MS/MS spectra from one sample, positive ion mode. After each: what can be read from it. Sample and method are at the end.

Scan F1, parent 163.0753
79.054 7 C6H7+ loss of C4H4O2
91.054 6 C7H7+ loss of C3H4O2
103.054 5 C8H7+ loss of C2H4O2
105.070 100 C8H9+ loss of C2H2O2
107.049 8 C7H7O+ loss of C3H4O
119.049 7 C8H7O+ loss of C2H4O
133.065 94 C9H9O+ loss of CH2O
135.044 81 C8H7O2+ loss of C2H4
140.029 4
151.076 8
163.075 83 C10H11O2+ (precursor)
Interpretation: Composition C10H11O2+; not identified further. Likely class: Benzodioxoles. Confidence 1.00. RT 11.4 min.
Chance of each structure for C10H12O3 [M+H-H2O]+: 1-(1,3-benzodioxol-5-yl)propan-2-ol, CC(O)Cc1ccc2c(c1)OCO2 0.17; 1-(3,4-Methylenedioxyphenyl)-propane-1-ol, CCC(O)c1ccc2c(c1)OCO2 0.06; CC(O)Cc1ccc2cc1OCO2 0.06; 1-(1,3-benzodioxol-4-yl)propan-1-ol, CCC(O)c1cccc2c1OCO2 0.04; other 0.67

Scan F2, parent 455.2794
123.044 100 C7H7O2+
137.060 4 C8H9O2+
149.060 15 C9H9O2+
161.060 5 C10H9O2+
163.075 12 C10H11O2+
175.075 3
179.070 3
189.091 6 C12H13O2+
203.107 4
331.227 6 C21H31O3+ loss of C7H8O2
455.279 37 C28H39O5+ (precursor)
Interpretation: Composition C28H39O5+; not identified further. Confidence 0.99. RT 11.4 min.

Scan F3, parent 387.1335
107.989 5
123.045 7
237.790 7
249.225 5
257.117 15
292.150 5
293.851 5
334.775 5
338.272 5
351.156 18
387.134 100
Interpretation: Not annotated. RT 11.6 min.

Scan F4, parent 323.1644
91.054 18 C7H7+
186.912 5
213.091 8 C14H13O2+ loss of C7H10O
235.074 6
267.102 100 C17H15O3+ loss of C4H8
323.164 47 C21H23O3+ (precursor)
Interpretation: Composition C21H23O3+; not identified further. Confidence 0.92. RT 11.6 min.

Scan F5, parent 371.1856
69.070 31 C5H9+ (piece *CC=C(C)C)
83.086 8 C6H11+ (piece *CCC=C(C)C)
218.057 4
233.080 22 C13H13O4+ loss of C9H14O
247.060 60 C13H11O5+ loss of C9H16
253.082 3
259.096 7 C15H15O4+ loss of C7H12O
261.076 100 C14H13O5+ loss of C8H14
273.076 8 C15H13O5+ loss of C7H14
287.092 11 C16H15O5+ (piece *C1(C)c2c(O)cc3c(c2OC1C)C(=O)C(C)=C(OC)C3=O)
289.107 10 C16H17O5+ (piece *C1(C)c2c(O)cc3c(c2OC1C)C(=O)C(C)=C(OC)C3=O)
301.106 16 C17H17O5+ (piece *CC1(C)c2c(O)cc3c(c2OC1C)C(=O)C(C)=C(OC)C3=O)
303.123 5 C17H19O5+ (piece *CC1(C)c2c(O)cc3c(c2OC1C)C(=O)C(C)=C(OC)C3=O)
315.123 25 C18H19O5+ (piece *CCC1(C)c2c(O)cc3c(c2OC1C)C(=O)C(C)=C(OC)C3=O)
363.261 4
371.186 46 C22H27O5+ (precursor)
Interpretation: [M+H]+ of Furaquinocin C (C22H26O5); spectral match. c1c(O)c2c(c3c1C(=O)C(OC)=C(C)C3=O)OC(C)C2(C)CCC=C(C)C. Belongs to Organoheterocyclic compounds > Naphthofurans. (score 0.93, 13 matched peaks). RT 11.7 min.

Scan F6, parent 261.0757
187.075 4 C12H11O2+ loss of C2H2O3
190.063 3
215.070 6 C13H11O3+ loss of CH2O2
218.057 37 C12H10O4+•
232.073 4
233.081 100 C13H13O4+ loss of CO
261.076 91 C14H13O5+ (precursor)
Interpretation: Composition C14H13O5+; not identified further. Confidence 0.99. RT 11.8 min.

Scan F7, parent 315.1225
81.070 6 C6H9+
201.054 3
219.065 6 C12H11O4+ loss of C6H8O
230.057 3
231.066 3
232.037 4
245.081 12 C14H13O4+ loss of C4H6O
247.060 90 C13H11O5+ loss of C5H8
259.061 4 C14H11O5+ loss of C4H8
261.077 3
273.076 18 C15H13O5+ loss of C3H6
287.127 13 C17H19O4+ loss of CO
315.123 100 C18H19O5+ (precursor)
Interpretation: Composition C18H19O5+; not identified further. Confidence 1.00. RT 11.8 min.

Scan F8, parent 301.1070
56.965 2
87.087 2
164.921 2
190.134 2
203.070 3 C12H11O3+ loss of C5H6O2
219.064 2 C12H11O4+ loss of C5H6O
231.065 5 C13H11O4+ loss of C4H6O
243.064 3
245.117 3 C15H17O3+ loss of C2O2
247.060 21 C13H11O5+ loss of C4H6
255.103 2
258.089 5 C15H14O4+•
259.060 4 C14H11O5+ loss of C3H6
273.112 20 C16H17O4+ loss of CO
286.085 3
301.107 100 C17H17O5+ (precursor)
Interpretation: Composition C17H17O5+; not identified further. Confidence 1.00. RT 11.8 min.

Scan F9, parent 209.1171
135.080 6 C9H11O+ loss of C3H6O2
149.060 7 C9H9O2+ loss of C3H8O
162.068 9 C10H10O2+•
166.063 11 C9H10O3+•
168.078 24 C9H12O3+•
177.090 7 C11H13O2+ loss of CH4O
178.099 35 C11H14O2+•
179.071 8 C10H11O3+ loss of C2H6
181.086 64 C10H13O3+ loss of C2H4
194.094 61 C11H14O3+•
205.033 6
209.117 100 C12H17O3+ (precursor)
Interpretation: Composition C12H17O3+; not identified further. Confidence 1.00. RT 11.8 min.
Chance of each structure: alpha-Asarone, CC=Cc1cc(OC)c(OC)cc1OC as [M+H]+ 0.10; Isoelemicin, CC=Cc1cc(OC)c(OC)c(OC)c1 as [M+H]+ 0.10; 1-(3,4,5-trimethoxyphenyl)propan-2-ol, COc1cc(CC(C)O)cc(OC)c1OC as [M+H-H2O]+ (in silico) 0.03; other 0.77

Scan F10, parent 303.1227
71.083 3
75.011 3
102.980 3
219.066 10
233.081 14 C13H13O4+ loss of C4H6O
247.060 43 C13H11O5+ loss of C4H8
260.068 6 C14H12O5+•
261.075 14 C14H13O5+ loss of C3H6
271.097 17 C16H15O4+ loss of CH4O
273.075 4 C15H13O5+ loss of C2H6
275.128 13 C16H19O4+ loss of CO
285.113 6
288.099 9 C16H16O5+•
303.122 100 C17H19O5+ (precursor)
Interpretation: Composition C17H19O5+; not identified further. Confidence 0.99. RT 11.8 min.

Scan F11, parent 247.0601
64.978 4
105.974 3
163.075 4 C10H11O2+ loss of C3O3
173.060 7 C11H9O2+ loss of C2H2O3
176.046 4 C10H8O3+•
189.054 11 C11H9O3+ loss of C2H2O2
191.070 11 C11H11O3+ loss of C2O2
201.055 9 C12H9O3+ loss of CH2O2
204.043 3
217.050 18 C12H9O4+ loss of CH2O
219.066 17 C12H11O4+ loss of CO
232.037 30 C12H8O5+•
247.060 100 C13H11O5+ (precursor)
Interpretation: Composition C13H11O5+; not identified further. Confidence 1.00. RT 11.8 min.

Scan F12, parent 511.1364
95.049 11 C6H7O+
105.034 100 C7H5O+
123.044 25 C7H7O2+
145.026 12 C7H6NaO2+
267.063 12 C14H12NaO4+
389.100 25 C21H18NaO6+ loss of C7H6O2
511.136 49 C28H24NaO8+ (precursor)
Interpretation: Ion C28H24NaO8+, likely [M+Na]+ of C28H24O8; structure open. Likely class: Benzene and substituted derivatives. Confidence 0.98. RT 11.9 min.
Chance of each structure for C28H24O8 [M+Na]+: O=C(OCC1=CC(OC(=O)c2ccccc2)C(O)C(OC(=O)c2ccccc2)C1O)c1ccccc1 0.23; O=C(OCC1=CC(O)C(O)C(OC(=O)c2ccccc2)C1OC(=O)c1ccccc1)c1ccccc1 0.12; O=C(OCC1=CC(OC(=O)c2ccccc2)C(OC(=O)c2ccccc2)C(O)C1O)c1ccccc1 0.09; O=C(OCC(OC(=O)c1ccccc1)C1C(=O)CC(O)C1OC(=O)c1ccccc1)c1ccccc1 0.03; other 0.53

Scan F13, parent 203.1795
55.018 3
55.055 3 C4H7+ loss of C11H16
57.070 4 C4H9+ loss of C11H14
67.055 3 C5H7+ loss of C10H16
69.070 6 C5H9+ loss of C10H14
81.070 23 C6H9+ loss of C9H14
83.086 5 C6H11+ loss of C9H12
91.054 5 C7H7+ loss of C8H16
93.070 8 C7H9+ loss of C8H14
95.086 25 C7H11+ loss of C8H12
97.101 3 C7H13+ loss of C8H10
105.070 26 C8H9+ loss of C7H14
107.086 13 C8H11+ loss of C7H12
109.101 19 C8H13+ loss of C7H10
119.085 28 C9H11+ loss of C6H12
121.101 16 C9H13+ loss of C6H10
123.117 7 C9H15+ loss of C6H8
133.101 35 C10H13+ loss of C5H10
135.117 8 C10H15+ loss of C5H8
145.101 4 C11H13+ loss of C4H10
147.117 63 C11H15+ loss of C4H8
160.125 3
161.096 33
161.133 26 C12H17+ loss of C3H6
175.112 8
175.148 6 C13H19+ loss of C2H4
203.180 100 C15H23+ (precursor)
Interpretation: Composition C15H23+; not identified further. Confidence 1.00. RT 12.0 min.

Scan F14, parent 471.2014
61.952 3
71.086 7 C5H11+ (piece *CCCCC)
301.145 7
312.098 5
313.108 6 C18H17O5+ loss of C8H14O3
357.134 12
357.208 6
383.112 10 C21H19O7+ loss of C5H12O
385.201 16 C23H29O5+ loss of C3H2O3
411.180 100 C24H27O6+ loss of C2H4O2
427.211 9 C25H31O6+ loss of CO2
429.196 5
453.194 5
Interpretation: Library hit: Physodic acid; C26H30O8; [M+H]+; Oc1cc2c(c(CCCCC)c1C(=O)O)Oc1cc(O)cc(CC(=O)CCCCC)c1C(=O)O2. Compound class: Phenylpropanoids and polyketides > Depsides and depsidones. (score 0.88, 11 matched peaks). RT 12.0 min.

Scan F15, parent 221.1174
57.070 23 C4H9+ loss of C9H8O3
71.049 5 C4H7O+ loss of C9H10O2
90.977 23
133.101 3
137.060 17 C8H9O2+ loss of C5H8O
161.096 25 C11H13O+ loss of C2H4O2
165.055 100 C9H9O3+ loss of C4H8
175.112 8 C12H15O+ loss of CH2O2
179.107 84 C11H15O2+ loss of C2H2O
193.122 4 C12H17O2+ loss of CO
203.107 6 C13H15O2+ loss of H2O
221.117 81 C13H17O3+ (precursor)
Interpretation: Composition C13H17O3+; not identified further. Confidence 1.00. RT 12.0 min.

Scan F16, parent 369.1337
123.044 4 C7H7O2+
137.060 23 C8H9O2+
177.018 19 C9H5O4+ loss of C12H16O2
195.029 100 C9H7O5+ loss of C12H14O
203.034 4
233.081 46 C13H13O4+ loss of C8H8O2
251.091 25 C13H15O5+ loss of C8H6O
295.061 3
313.071 66 C17H13O6+ loss of C4H8
369.133 30 C21H21O6+ (precursor)
Interpretation: Composition C21H21O6+; not identified further. Confidence 0.99. RT 12.2 min.

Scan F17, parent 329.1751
202.062 4
273.112 100 C16H17O4+ loss of C4H8
287.128 75 C17H19O4+ loss of C3H6
329.174 98 C20H25O4+ (precursor)
Interpretation: Ion C20H25O4+, likely [M+H]+ of C20H24O4; structure open. Likely class: Coumarins and derivatives. Confidence 1.00. RT 12.3 min.

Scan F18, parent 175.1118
81.070 2 C6H9+ loss of C6H6O
91.054 3 C7H7+ loss of C5H8O
105.070 2 C8H9+ loss of C4H6O
117.070 2 C9H9+ loss of C3H6O
119.049 6 C8H7O+ loss of C4H8
119.085 2 C9H11+ loss of C3H4O
121.065 6 C8H9O+ loss of C4H6
133.065 21 C9H9O+ loss of C3H6
133.101 1
137.059 3
142.078 1
147.080 1
147.116 2 C11H15+ loss of CO
157.101 30 C12H13+ loss of H2O
160.088 2
175.112 100 C12H15O+ (precursor)
Interpretation: Composition C12H15O+; not identified further. Confidence 1.00. RT 12.3 min.

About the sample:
Mass spectrometer: Q Exactive
Run type: standard
Material: NIH natural products library pooled plates 8, 10, 18, 20, 28
Method: ddMS2 collision energy 20 eV with in-source fragmentation
Data set: IIN - Benchmarking dataset - NIH Natural Products - Dilutions and in-source fragmentation experiments
Accession: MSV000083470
